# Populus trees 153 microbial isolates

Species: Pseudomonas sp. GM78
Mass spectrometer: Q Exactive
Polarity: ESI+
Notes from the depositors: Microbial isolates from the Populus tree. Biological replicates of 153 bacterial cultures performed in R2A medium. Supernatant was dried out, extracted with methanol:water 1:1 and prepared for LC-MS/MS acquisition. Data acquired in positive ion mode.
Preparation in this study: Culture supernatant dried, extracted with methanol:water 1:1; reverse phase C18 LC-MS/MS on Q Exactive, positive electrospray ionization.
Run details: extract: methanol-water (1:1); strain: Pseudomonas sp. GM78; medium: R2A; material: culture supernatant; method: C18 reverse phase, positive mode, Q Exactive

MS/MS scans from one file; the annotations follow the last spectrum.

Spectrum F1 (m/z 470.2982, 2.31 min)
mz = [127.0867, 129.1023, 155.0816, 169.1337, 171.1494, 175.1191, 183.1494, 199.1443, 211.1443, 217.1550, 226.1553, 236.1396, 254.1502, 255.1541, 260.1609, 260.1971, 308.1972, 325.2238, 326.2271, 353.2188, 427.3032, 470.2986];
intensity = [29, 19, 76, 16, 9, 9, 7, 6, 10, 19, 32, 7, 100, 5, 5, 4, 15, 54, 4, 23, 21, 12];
ann = ["C6H11N2O+", "", "C7H11N2O2+", "C9H17N2O+", "C9H19N2O+", "C6H15N4O2+", "C10H19N2O+", "C10H19N2O2+", "C11H19N2O2+", "C10H21N2O3+", "C11H20N3O2+", "C12H18N3O2+", "C12H20N3O3+", "", "C11H22N3O4+", "C12H26N3O3+", "C16H26N3O3+ (loss of C6H14N2O3)", "C16H29N4O3+ (loss of C6H11NO3)", "", "C17H29N4O4+ (loss of C5H11NO2)", "", "precursor"]
Spectrum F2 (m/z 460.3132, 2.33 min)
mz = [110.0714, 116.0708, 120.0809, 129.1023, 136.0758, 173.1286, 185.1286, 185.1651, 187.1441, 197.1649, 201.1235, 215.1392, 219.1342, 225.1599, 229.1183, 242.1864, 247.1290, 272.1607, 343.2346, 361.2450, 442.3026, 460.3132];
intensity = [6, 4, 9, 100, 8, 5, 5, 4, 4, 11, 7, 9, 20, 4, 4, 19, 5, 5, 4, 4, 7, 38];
ann = ["C5H8N3+", "", "", "", "C8H10NO+", "C8H17N2O2+", "C9H17N2O2+", "", "C9H19N2O2+", "C11H21N2O+", "C9H17N2O3+", "C10H19N2O3+", "C9H19N2O4+", "", "", "C12H24N3O2+", "C10H19N2O5+", "C12H22N3O4+ (loss of C9H20N2O2)", "C16H31N4O4+ (loss of C5H11NO2)", "", "C21H40N5O5+ (loss of H2O)", "precursor"]
Spectrum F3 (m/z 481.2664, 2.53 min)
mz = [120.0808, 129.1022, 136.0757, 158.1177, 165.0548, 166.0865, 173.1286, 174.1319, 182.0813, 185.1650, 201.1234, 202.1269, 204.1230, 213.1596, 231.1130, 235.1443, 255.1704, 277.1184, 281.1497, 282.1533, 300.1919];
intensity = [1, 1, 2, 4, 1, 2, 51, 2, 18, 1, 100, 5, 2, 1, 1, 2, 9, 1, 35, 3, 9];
ann = ["", "", "", "", "", "", "C8H17N2O2+", "", "C9H12NO3+", "", "C9H17N2O3+", "", "", "", "", "", "C13H23N2O3+", "", "C14H21N2O4+", "", "C14H26N3O4+ (loss of C9H11NO3)"]

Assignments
F1 (470.2982): Likely formula C22H39N5O6 ([M+H]+, ion C22H40N5O6+). Estimated probability 0.90.
Candidates for C22H39N5O6 [M+H]+, with the chance of each: CC(C)C(NC(=O)C(NC(=O)C(NC(=O)C1CCCN1C(=O)CN)C(C)C)C(C)C)C(=O)O (in silico) 0.12; not listed 0.88
F2 (460.3132): Likely formula C21H41N5O6 ([M+H]+, ion C21H42N5O6+). Estimated probability 0.90.
F3 (481.2664): Likely formula C23H36N4O7 ([M+H]+, ion C23H37N4O7+). Estimated probability 1.00.
Candidates for C23H36N4O7 [M+H]+, with the chance of each: CCC(C)C(NC(=O)C(N)CO)C(=O)NC(C(=O)NC(Cc1ccc(O)cc1)C(=O)O)C(C)C (in silico) 0.06; CC(C)CC(NC(=O)C(N)CO)C(=O)NC(C(=O)NC(Cc1ccc(O)cc1)C(=O)O)C(C)C (in silico) 0.04; not listed 0.90
